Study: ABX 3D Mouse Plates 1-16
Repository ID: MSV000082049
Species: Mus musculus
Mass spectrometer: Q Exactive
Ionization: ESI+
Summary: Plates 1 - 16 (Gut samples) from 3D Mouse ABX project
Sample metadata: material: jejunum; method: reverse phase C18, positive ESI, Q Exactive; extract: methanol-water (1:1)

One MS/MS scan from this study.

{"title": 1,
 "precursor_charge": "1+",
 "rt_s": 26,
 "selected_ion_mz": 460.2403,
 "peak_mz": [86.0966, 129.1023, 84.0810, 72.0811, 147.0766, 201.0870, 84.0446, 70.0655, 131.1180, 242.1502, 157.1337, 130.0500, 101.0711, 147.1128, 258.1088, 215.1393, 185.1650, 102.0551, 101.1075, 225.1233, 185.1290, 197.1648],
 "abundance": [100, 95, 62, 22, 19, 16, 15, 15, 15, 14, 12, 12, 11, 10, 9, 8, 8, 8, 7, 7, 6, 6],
 "assignment": ["C5H12N+", "", "C5H10N+", "C4H10N+", "C5H11N2O3+", "C8H13N2O4+", "C4H6NO+", "C4H8N+", "C6H15N2O+", "C11H20N3O3+", "C8H17N2O+", "C5H8NO3+", "C4H9N2O+", "C6H15N2O2+", "C10H16N3O5+", "C10H19N2O3+", "C10H21N2O+", "C4H8NO2+", "C5H13N2+", "C11H17N2O3+", "C9H17N2O2+", "C11H21N2O+"]}
-> C19H34N5O8+; most likely C19H33N5O8 as [M+H]+. No structure assigned. (p = 0.90)
